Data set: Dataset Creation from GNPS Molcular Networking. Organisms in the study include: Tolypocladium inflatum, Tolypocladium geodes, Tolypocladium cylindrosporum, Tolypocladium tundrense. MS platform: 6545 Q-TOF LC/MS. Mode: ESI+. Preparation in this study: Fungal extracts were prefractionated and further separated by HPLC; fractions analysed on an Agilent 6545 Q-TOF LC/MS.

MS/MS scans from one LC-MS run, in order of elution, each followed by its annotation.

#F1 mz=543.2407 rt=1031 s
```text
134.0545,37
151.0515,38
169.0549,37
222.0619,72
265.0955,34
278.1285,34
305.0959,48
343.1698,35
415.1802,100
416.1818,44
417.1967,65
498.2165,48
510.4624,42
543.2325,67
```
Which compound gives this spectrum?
No annotation.

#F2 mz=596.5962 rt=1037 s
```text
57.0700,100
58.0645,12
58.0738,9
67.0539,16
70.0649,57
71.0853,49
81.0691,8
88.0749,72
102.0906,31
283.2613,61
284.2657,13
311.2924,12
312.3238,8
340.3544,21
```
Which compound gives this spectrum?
Ion formula C38H78NO3+; adduct and structure open.
Assigned peaks: m/z 57.0700 C4H9+ | m/z 67.0539 C5H7+ | m/z 71.0853 C5H11+ | m/z 81.0691 C6H9+ | m/z 283.2613 C18H35O2+ | m/z 311.2924 C20H39O2+ | m/z 312.3238 C20H42NO+

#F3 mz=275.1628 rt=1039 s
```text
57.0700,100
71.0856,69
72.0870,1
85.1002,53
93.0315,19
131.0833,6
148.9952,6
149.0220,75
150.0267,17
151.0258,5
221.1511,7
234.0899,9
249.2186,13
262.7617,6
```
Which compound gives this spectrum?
Ion formula C17H23O3+; adduct and structure open. This ion alone may not settle the call.
Assigned peaks: m/z 57.0700 C4H9+ | m/z 71.0856 C5H11+ | m/z 85.1002 C6H13+

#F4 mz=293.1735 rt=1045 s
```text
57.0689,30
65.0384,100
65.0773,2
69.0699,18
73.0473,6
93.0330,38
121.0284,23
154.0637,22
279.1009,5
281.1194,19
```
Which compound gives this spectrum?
Likely formula C17H24O4 ([M+H]+, ion C17H25O4+). Likely class: Benzene and substituted derivatives.
Assigned peaks: m/z 57.0689 C4H9+ | m/z 65.0384 C5H5+ | m/z 69.0699 C5H9+ | m/z 93.0330 C6H5O+ | m/z 121.0284 C7H5O2+

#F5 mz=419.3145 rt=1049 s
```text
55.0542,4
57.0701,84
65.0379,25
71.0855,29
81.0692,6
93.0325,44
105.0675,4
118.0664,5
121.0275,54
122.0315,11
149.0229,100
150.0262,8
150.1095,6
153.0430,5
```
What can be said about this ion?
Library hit: Diisononyl phthalate; C26H42O4; [M+H]+; CC(C)CCCCCCOC(=O)c1ccccc1C(=O)OCCCCCCC(C)C. Stereochemistry is not determined.
Assigned peaks: m/z 57.0701 C4H9+ | m/z 65.0379 C5H5+ | m/z 71.0855 C5H11+ | m/z 93.0325 C6H5O+ | m/z 121.0275 C7H5O2+ | m/z 149.0229 C8H5O3+

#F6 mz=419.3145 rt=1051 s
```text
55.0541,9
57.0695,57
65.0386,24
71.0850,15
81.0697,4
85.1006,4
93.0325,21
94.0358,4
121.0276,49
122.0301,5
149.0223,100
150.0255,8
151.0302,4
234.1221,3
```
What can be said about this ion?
Neutral formula C26H42O4 ([M+H]+); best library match Diisononyl phthalate, SMILES CC(C)CCCCCCOC(=O)c1ccccc1C(=O)OCCCCCCC(C)C. A positional isomer or stereoisomer could give the same spectrum.
Assigned peaks: m/z 57.0695 C4H9+ | m/z 65.0386 C5H5+ | m/z 71.0850 C5H11+ | m/z 93.0325 C6H5O+ | m/z 121.0276 C7H5O2+ | m/z 149.0223 C8H5O3+

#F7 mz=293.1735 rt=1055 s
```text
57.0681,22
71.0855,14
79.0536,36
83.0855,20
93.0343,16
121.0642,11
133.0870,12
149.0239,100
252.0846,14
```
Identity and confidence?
Ion formula C17H25O4+; adduct and structure open.
Ranked candidates for C17H24O4 [M+H]+: monoisononyl phthalate, CC(C)CCCCCCOC(=O)c1ccccc1C(=O)O 0.21 | 2-(6-methyloctoxycarbonyl)benzoic acid, CCC(C)CCCCCOC(=O)c1ccccc1C(=O)O 0.08 | 1-O-butyl 2-O-pentyl benzene-1,2-dicarboxylate, CCCCCOC(=O)c1ccccc1C(=O)OCCCC 0.07 | 2-nonoxycarbonylbenzoic acid, CCCCCCCCCOC(=O)c1ccccc1C(=O)O 0.07 | 2-(2-methyloctoxycarbonyl)benzoic acid, CCCCCCC(C)COC(=O)c1ccccc1C(=O)O 0.05 | something else 0.52
Assigned peaks: m/z 71.0855 C5H11+ | m/z 79.0536 C6H7+ | m/z 83.0855 C6H11+ | m/z 93.0343 C6H5O+ | m/z 121.0642 C8H9O+ | m/z 149.0239 C8H5O3+

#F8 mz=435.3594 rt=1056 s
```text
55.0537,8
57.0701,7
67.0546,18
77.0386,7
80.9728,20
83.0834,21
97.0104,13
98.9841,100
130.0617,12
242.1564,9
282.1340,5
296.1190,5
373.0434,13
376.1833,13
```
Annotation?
Tris(2-ethylhexyl)phosphate, CCCCC(CC)COP(=O)(OCC(CC)CCCC)OCC(CC)CCCC or a close isomer (C24H51O4P, [M+H]+).
Ranked candidates for C24H51O4P [M+H]+: Tris(2-ethylhexyl)phosphate, CCCCC(CC)COP(=O)(OCC(CC)CCCC)OCC(CC)CCCC 0.44 | tris(3-ethylhexyl) phosphate, CCCC(CC)CCOP(=O)(OCCC(CC)CCC)OCCC(CC)CCC 0.04 | something else 0.52
Assigned peaks: m/z 55.0537 C4H7+ | m/z 57.0701 C4H9+ | m/z 67.0546 C5H7+ | m/z 77.0386 C6H5+ | m/z 80.9728 H2O3P+ | m/z 98.9841 H4O4P+

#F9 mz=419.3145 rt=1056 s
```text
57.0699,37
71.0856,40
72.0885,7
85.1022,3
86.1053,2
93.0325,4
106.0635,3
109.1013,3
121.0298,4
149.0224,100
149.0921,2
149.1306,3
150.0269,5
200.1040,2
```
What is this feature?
C26H42O4, seen as [M+H]+. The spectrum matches Diisononyl phthalate, CC(C)CCCCCCOC(=O)c1ccccc1C(=O)OCCCCCCC(C)C (MSI level 2). A positional isomer or stereoisomer could give the same spectrum.
Assigned peaks: m/z 57.0699 C4H9+ | m/z 71.0856 C5H11+ | m/z 93.0325 C6H5O+ | m/z 149.0224 C8H5O3+

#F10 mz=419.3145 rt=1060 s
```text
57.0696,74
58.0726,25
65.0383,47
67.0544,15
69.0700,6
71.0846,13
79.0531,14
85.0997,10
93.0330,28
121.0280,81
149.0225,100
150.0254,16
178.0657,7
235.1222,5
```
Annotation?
Formula C26H42O4, ion [M+H]+. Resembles Diisononyl phthalate (CC(C)CCCCCCOC(=O)c1ccccc1C(=O)OCCCCCCC(C)C) but not peak for peak; possibly an isomer.
Assigned peaks: m/z 57.0696 C4H9+ | m/z 65.0383 C5H5+ | m/z 71.0846 C5H11+ | m/z 93.0330 C6H5O+ | m/z 121.0280 C7H5O2+ | m/z 149.0225 C8H5O3+

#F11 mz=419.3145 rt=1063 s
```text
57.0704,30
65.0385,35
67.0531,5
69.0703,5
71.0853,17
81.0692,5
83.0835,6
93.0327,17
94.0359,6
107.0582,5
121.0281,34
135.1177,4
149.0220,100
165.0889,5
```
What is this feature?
C26H42O4, seen as [M+H]+. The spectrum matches Diisononyl phthalate, CC(C)CCCCCCOC(=O)c1ccccc1C(=O)OCCCCCCC(C)C (MSI level 2). Isomers are not excluded.
Assigned peaks: m/z 57.0704 C4H9+ | m/z 65.0385 C5H5+ | m/z 71.0853 C5H11+ | m/z 93.0327 C6H5O+ | m/z 121.0281 C7H5O2+

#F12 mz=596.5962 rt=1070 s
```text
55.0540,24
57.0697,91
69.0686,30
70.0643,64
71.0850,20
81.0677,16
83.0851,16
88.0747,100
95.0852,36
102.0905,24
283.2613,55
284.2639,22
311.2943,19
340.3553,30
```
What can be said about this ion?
Ion formula C38H78NO3+; adduct and structure open.
Assigned peaks: m/z 55.0540 C4H7+ | m/z 57.0697 C4H9+ | m/z 71.0850 C5H11+ | m/z 83.0851 C6H11+ | m/z 95.0852 C7H11+ | m/z 283.2613 C18H35O2+ | m/z 311.2943 C20H39O2+ | m/z 340.3553 C22H46NO+

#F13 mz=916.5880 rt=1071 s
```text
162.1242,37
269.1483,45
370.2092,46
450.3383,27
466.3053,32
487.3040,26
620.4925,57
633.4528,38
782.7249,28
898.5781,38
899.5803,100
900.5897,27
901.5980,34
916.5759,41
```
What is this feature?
Unassigned.

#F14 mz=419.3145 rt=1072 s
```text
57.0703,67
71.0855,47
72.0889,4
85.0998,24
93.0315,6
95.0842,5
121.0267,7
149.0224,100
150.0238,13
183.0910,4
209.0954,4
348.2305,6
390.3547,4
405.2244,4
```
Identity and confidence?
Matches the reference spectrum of Diisononyl phthalate. Formula C26H42O4, ion [M+H]+, structure CC(C)CCCCCCOC(=O)c1ccccc1C(=O)OCCCCCCC(C)C. Alternative with the same formula: Maxacalcitol (C=C1C(=CC=C2CCCC3(C)C2CCC3C(C)OCCC(C)(C)O)CC(O)CC1O).
Assigned peaks: m/z 57.0703 C4H9+ | m/z 71.0855 C5H11+ | m/z 149.0224 C8H5O3+

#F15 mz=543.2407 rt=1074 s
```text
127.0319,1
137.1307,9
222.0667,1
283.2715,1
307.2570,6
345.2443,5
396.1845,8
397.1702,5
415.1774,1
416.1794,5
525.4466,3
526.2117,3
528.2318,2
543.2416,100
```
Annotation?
No confident match or formula.

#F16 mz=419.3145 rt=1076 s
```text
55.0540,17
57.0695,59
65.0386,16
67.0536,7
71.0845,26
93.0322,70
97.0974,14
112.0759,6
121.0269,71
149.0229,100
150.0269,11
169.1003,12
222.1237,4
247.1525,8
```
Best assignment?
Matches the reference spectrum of Diisononyl phthalate. Formula C26H42O4, ion [M+H]+, structure CC(C)CCCCCCOC(=O)c1ccccc1C(=O)OCCCCCCC(C)C. No standard was run, so an isomer is possible.
Assigned peaks: m/z 57.0695 C4H9+ | m/z 65.0386 C5H5+ | m/z 71.0845 C5H11+ | m/z 149.0229 C8H5O3+

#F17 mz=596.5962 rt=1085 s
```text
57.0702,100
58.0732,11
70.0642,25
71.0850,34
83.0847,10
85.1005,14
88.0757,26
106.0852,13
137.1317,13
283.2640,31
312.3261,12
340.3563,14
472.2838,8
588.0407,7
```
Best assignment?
Ion formula C38H78NO3+; adduct and structure open.
Assigned peaks: m/z 57.0702 C4H9+ | m/z 71.0850 C5H11+ | m/z 83.0847 C6H11+ | m/z 85.1005 C6H13+ | m/z 137.1317 C10H17+ | m/z 283.2640 C18H35O2+ | m/z 312.3261 C20H42NO+ | m/z 340.3563 C22H46NO+

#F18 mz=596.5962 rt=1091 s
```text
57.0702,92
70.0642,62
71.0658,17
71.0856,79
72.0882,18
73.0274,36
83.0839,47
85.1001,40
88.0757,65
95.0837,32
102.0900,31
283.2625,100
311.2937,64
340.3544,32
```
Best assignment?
Ion formula C38H78NO3+; adduct and structure open.
Assigned peaks: m/z 57.0702 C4H9+ | m/z 71.0856 C5H11+ | m/z 73.0274 C3H5O2+ | m/z 85.1001 C6H13+ | m/z 283.2625 C18H35O2+ | m/z 311.2937 C20H39O2+

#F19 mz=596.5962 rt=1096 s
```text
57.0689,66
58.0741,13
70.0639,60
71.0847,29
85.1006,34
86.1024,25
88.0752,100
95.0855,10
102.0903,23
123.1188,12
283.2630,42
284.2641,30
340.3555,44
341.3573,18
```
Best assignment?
Ion formula C38H78NO3+; adduct and structure open.
Assigned peaks: m/z 57.0689 C4H9+ | m/z 71.0847 C5H11+ | m/z 85.1006 C6H13+ | m/z 95.0855 C7H11+ | m/z 283.2630 C18H35O2+ | m/z 340.3555 C22H46NO+

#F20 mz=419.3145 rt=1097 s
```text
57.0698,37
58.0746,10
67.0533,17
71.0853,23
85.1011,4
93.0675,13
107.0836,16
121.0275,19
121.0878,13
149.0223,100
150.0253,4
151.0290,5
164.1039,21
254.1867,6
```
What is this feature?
Likely formula C26H42O4 ([M+H]+, ion C26H43O4+). Likely class: Benzene and substituted derivatives.
Ranked candidates for C26H42O4 [M+H]+: Diisononyl phthalate, CC(C)CCCCCCOC(=O)c1ccccc1C(=O)OCCCCCCC(C)C 0.30 | Bis(3,5,5-trimethylhexyl) phthalate, CC(CCOC(=O)c1ccccc1C(=O)OCCC(C)CC(C)(C)C)CC(C)(C)C 0.07 | Octyl decyl phthalate, CCCCCCCCCCOC(=O)c1ccccc1C(=O)OCCCCCCCC 0.05 | Dinonyl phthalate, CCCCCCCCCOC(=O)c1ccccc1C(=O)OCCCCCCCCC 0.04 | CC(C)CCCCCCCOC(=O)c1ccccc1C(=O)OCCCCCC(C)C 0.04 | something else 0.50
Assigned peaks: m/z 57.0698 C4H9+ | m/z 67.0533 C5H7+ | m/z 71.0853 C5H11+ | m/z 85.1011 C6H13+ | m/z 121.0275 C7H5O2+ | m/z 149.0223 C8H5O3+

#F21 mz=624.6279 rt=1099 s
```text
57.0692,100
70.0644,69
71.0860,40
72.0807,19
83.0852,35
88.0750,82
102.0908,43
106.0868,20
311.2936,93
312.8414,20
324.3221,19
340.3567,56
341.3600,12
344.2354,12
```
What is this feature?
Ion formula C40H82NO3+; adduct and structure open.
Ranked candidates for C40H81NO3 [M+H]+: 2-[2-hydroxyethyl(octadecyl)amino]ethyl octadecanoate, CCCCCCCCCCCCCCCCCCN(CCO)CCOC(=O)CCCCCCCCCCCCCCCCC 0.48 | something else 0.52
Assigned peaks: m/z 57.0692 C4H9+ | m/z 70.0644 C4H8N+ | m/z 71.0860 C5H11+ | m/z 72.0807 C4H10N+ | m/z 83.0852 C6H11+ | m/z 88.0750 C4H10NO+ | m/z 102.0908 C5H12NO+ | m/z 106.0868 C4H12NO2+ | m/z 311.2936 C20H39O2+ | m/z 340.3567 C22H46NO+

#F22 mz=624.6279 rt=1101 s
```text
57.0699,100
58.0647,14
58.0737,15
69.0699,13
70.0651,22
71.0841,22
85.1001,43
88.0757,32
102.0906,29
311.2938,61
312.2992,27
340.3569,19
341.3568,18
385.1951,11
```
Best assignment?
Ion formula C40H82NO3+; adduct and structure open.
Ranked candidates for C40H81NO3 [M+H]+: 2-[2-hydroxyethyl(octadecyl)amino]ethyl octadecanoate, CCCCCCCCCCCCCCCCCCN(CCO)CCOC(=O)CCCCCCCCCCCCCCCCC 0.48 | something else 0.52
Assigned peaks: m/z 57.0699 C4H9+ | m/z 58.0647 C3H8N+ | m/z 69.0699 C5H9+ | m/z 70.0651 C4H8N+ | m/z 85.1001 C6H13+ | m/z 88.0757 C4H10NO+ | m/z 102.0906 C5H12NO+ | m/z 311.2938 C20H39O2+ | m/z 340.3569 C22H46NO+

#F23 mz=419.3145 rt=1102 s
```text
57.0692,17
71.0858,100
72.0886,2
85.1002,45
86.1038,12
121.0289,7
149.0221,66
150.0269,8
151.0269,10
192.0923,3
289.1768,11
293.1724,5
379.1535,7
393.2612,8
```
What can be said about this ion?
C26H42O4, seen as [M+H]+. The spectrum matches Diisononyl phthalate, C(CCCC(C)C)CCOC(=O)c1ccccc1C(=O)OCCCCCCC(C)C (MSI level 2). A positional isomer or stereoisomer could give the same spectrum.
Assigned peaks: m/z 57.0692 C4H9+ | m/z 71.0858 C5H11+ | m/z 85.1002 C6H13+ | m/z 149.0221 C8H5O3+

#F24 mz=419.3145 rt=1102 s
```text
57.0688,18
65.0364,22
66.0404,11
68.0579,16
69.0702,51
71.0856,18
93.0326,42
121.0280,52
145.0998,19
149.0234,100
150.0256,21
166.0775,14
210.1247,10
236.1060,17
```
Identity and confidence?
Likely formula C26H42O4 ([M+H]+, ion C26H43O4+).
Ranked candidates for C26H42O4 [M+H]+: Diisononyl phthalate, CC(C)CCCCCCOC(=O)c1ccccc1C(=O)OCCCCCCC(C)C 0.11 | Octyl decyl phthalate, CCCCCCCCCCOC(=O)c1ccccc1C(=O)OCCCCCCCC 0.04 | CC(C)CCCCCCCCOC(=O)c1ccccc1C(=O)OCCCCC(C)C 0.03 | CC(C)CCCCCCCOC(=O)c1ccccc1C(=O)OCCCCCC(C)C 0.03 | something else 0.79
Assigned peaks: m/z 57.0688 C4H9+ | m/z 69.0702 C5H9+ | m/z 71.0856 C5H11+ | m/z 93.0326 C6H5O+ | m/z 121.0280 C7H5O2+ | m/z 149.0234 C8H5O3+ | m/z 166.0775 C13H10+• | m/z 210.1247 C12H18O3+•

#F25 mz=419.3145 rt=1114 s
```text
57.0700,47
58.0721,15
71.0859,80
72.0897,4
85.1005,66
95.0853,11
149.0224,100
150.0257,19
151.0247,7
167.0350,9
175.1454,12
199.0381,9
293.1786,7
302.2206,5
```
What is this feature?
Level 2: Diisononyl phthalate | C26H42O4 | [M+H]+ | CC(C)CCCCCCOC(=O)c1ccccc1C(=O)OCCCCCCC(C)C No standard was run, so an isomer is possible.
Assigned peaks: m/z 57.0700 C4H9+ | m/z 71.0859 C5H11+ | m/z 85.1005 C6H13+ | m/z 149.0224 C8H5O3+

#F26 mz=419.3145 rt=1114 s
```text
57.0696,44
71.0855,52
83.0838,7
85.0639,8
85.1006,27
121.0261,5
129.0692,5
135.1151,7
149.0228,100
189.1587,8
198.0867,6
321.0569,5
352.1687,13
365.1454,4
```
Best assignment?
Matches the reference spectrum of Diisononyl phthalate. Formula C26H42O4, ion [M+H]+, structure CC(C)CCCCCCOC(=O)c1ccccc1C(=O)OCCCCCCC(C)C. Isomers are not excluded.
Assigned peaks: m/z 57.0696 C4H9+ | m/z 71.0855 C5H11+ | m/z 85.1006 C6H13+ | m/z 149.0228 C8H5O3+

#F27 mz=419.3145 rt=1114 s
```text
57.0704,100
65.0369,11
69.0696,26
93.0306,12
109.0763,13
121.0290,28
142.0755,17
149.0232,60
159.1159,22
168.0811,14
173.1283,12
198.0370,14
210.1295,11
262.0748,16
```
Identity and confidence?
Likely formula C26H42O4 ([M+H]+, ion C26H43O4+). Likely class: Benzene and substituted derivatives.
Ranked candidates for C26H42O4 [M+H]+: Diisononyl phthalate, CC(C)CCCCCCOC(=O)c1ccccc1C(=O)OCCCCCCC(C)C 0.24 | Dinonyl phthalate, CCCCCCCCCOC(=O)c1ccccc1C(=O)OCCCCCCCCC 0.06 | Octyl decyl phthalate, CCCCCCCCCCOC(=O)c1ccccc1C(=O)OCCCCCCCC 0.05 | CC(C)CCCCCCCOC(=O)c1ccccc1C(=O)OCCCCCC(C)C 0.04 | something else 0.61
Assigned peaks: m/z 57.0704 C4H9+ | m/z 69.0696 C5H9+ | m/z 121.0290 C7H5O2+ | m/z 149.0232 C8H5O3+ | m/z 159.1159 C12H15+

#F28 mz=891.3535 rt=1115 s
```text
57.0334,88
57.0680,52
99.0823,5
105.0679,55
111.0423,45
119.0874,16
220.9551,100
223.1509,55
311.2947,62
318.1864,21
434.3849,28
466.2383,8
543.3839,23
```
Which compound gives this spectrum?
Not annotated.

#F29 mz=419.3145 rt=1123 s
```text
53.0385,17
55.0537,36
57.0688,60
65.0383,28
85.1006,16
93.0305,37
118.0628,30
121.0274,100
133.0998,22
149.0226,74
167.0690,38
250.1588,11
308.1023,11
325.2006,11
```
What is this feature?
[M+H]+ of C26H42O4. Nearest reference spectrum Diisononyl phthalate, CC(C)CCCCCCOC(=O)c1ccccc1C(=O)OCCCCCCC(C)C; the fit is partial, so an isomer is as likely.
Assigned peaks: m/z 57.0688 C4H9+ | m/z 65.0383 C5H5+ | m/z 121.0274 C7H5O2+ | m/z 149.0226 C8H5O3+

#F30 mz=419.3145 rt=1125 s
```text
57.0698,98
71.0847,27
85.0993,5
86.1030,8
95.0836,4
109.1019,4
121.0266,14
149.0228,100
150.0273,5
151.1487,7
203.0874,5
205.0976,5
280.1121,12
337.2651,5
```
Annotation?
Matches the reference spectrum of Diisononyl phthalate. Formula C26H42O4, ion [M+H]+, structure CC(C)CCCCCCOC(=O)c1ccccc1C(=O)OCCCCCCC(C)C. Isomers are not excluded.
Assigned peaks: m/z 57.0698 C4H9+ | m/z 71.0847 C5H11+ | m/z 149.0228 C8H5O3+
